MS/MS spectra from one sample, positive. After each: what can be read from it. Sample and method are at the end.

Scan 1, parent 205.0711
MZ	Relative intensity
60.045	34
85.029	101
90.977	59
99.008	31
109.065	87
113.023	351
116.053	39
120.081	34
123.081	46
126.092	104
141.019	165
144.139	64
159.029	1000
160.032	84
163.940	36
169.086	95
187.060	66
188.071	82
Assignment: Likely formula C8H12O6 ([M+H]+, ion C8H13O6+). Confidence 0.96. RT 2.0 min.
Fragment ions: 187.060: C8H11O5+ (loss of H2O); 159.029: C6H7O5+ (loss of C2H6O); 141.019: C6H5O4+ (loss of C2H8O2); 113.023: C5H5O3+ (loss of C3H8O3); 109.065: C7H9O+ (loss of CH4O5); 85.029: C4H5O2+

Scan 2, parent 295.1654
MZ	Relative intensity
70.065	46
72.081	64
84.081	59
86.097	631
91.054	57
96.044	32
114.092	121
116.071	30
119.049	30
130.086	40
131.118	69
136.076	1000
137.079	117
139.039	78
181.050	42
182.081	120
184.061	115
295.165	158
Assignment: H-Leu-Tyr-OH, CC(C)CC(N)C(=O)NC(Cc1ccc(O)cc1)C(=O)O or a close isomer (C15H22N2O4, [M+H]+). Class: Carboxylic acids and derivatives. Confidence 0.93. RT 2.1 min.
Fragment ions: 295.165: C15H23N2O4+ precursor; 184.061: C8H10NO4+; 182.081: C9H12NO3+; 181.050: C9H9O4+; 139.039: C7H7O3+; 136.076: C8H10NO+; 131.118: C6H15N2O+; 114.092: C6H12NO+; 91.054: C7H7+; 86.097: C5H12N+; 84.081: C5H10N+; 72.081: C4H10N+; 70.065: C4H8N+
Possible structures for C15H22N2O4 [M+H]+ (probability): H-Leu-Tyr-OH, CC(C)CC(N)C(=O)NC(Cc1ccc(O)cc1)C(=O)O, p=0.29; Ile-Tyr, CCC(C)C(N)C(=O)NC(Cc1ccc(O)cc1)C(=O)O, p=0.07; none of these, p=0.64

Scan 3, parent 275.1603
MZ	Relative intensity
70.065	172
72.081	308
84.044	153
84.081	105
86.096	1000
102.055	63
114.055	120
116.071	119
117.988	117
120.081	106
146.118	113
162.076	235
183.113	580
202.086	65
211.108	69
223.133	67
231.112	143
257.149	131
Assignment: Likely formula C12H22N2O5 ([M+H]+, ion C12H23N2O5+). Class: Carboxylic acids and derivatives. Confidence 0.99. RT 2.1 min.
Fragment ions: 257.149: C12H21N2O4+ (loss of H2O); 211.108: C10H15N2O3+ (loss of C2H8O2); 183.113: C9H15N2O2+ (loss of C3H8O3); 162.076: C6H12NO4+; 146.118: C7H16NO2+; 120.081: C8H10N+; 116.071: C5H10NO2+; 114.055: C5H8NO2+; 102.055: C4H8NO2+; 86.096: C5H12N+; 84.081: C5H10N+; 84.044: C4H6NO+; 72.081: C4H10N+; 70.065: C4H8N+
Possible structures for C12H22N2O5 [M+H]+ (probability): CC(=O)OC(C)C(NC(=O)C(N)CC(C)C)C(=O)O (in silico), p=0.13; none of these, p=0.87

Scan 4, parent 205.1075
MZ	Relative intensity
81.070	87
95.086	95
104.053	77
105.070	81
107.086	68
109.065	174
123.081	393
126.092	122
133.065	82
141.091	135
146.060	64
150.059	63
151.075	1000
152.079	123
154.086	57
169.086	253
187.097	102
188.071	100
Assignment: Likely formula C9H16O5 ([M+H]+, ion C9H17O5+). Confidence 0.94. RT 2.2 min.
Fragment ions: 187.097: C9H15O4+ (loss of H2O); 169.086: C9H13O3+ (loss of 2 H2O); 151.075: C9H11O2+ (loss of 3 H2O); 141.091: C8H13O2+ (loss of CH2O2 + H2O); 133.065: C9H9O+ (loss of H8O4); 123.081: C8H11O+ (loss of CH6O4); 109.065: C7H9O+ (loss of C2H8O4); 107.086: C8H11+ (loss of CH6O5); 105.070: C8H9+; 95.086: C7H11+; 81.070: C6H9+
Possible structures for C9H16O5 [M+H]+ (probability): 4-hydroxynonanedioic acid, O=C(O)CCCCC(O)CCC(=O)O, p=0.13; none of these, p=0.87

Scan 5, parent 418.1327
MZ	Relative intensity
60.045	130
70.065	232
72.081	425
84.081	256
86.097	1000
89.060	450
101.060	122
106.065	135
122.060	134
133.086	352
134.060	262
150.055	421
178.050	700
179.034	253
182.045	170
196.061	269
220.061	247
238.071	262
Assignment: Likely formula C17H23NO11 ([M+H]+, ion C17H24NO11+). Confidence 0.91. RT 2.3 min.
Fragment ions: 238.071: C11H12NO5+; 220.061: C11H10NO4+; 196.061: C9H10NO4+; 182.045: C8H8NO4+; 179.034: C9H7O4+; 178.050: C9H8NO3+; 150.055: C8H8NO2+; 134.060: C8H8NO+; 133.086: C6H13O3+; 122.060: C7H8NO+; 106.065: C7H8N+; 101.060: C5H9O2+; 89.060: C4H9O2+; 86.097: C5H12N+; 84.081: C5H10N+; 72.081: C4H10N+; 70.065: C4H8N+; 60.045: C2H6NO+
Possible structures for C17H23NO11 [M+H]+ (probability): CC(=O)NC1C(O)C=C(C(=O)O)OC1C(OC(C)=O)C(COC(C)=O)OC(C)=O, p=0.11; none of these, p=0.89
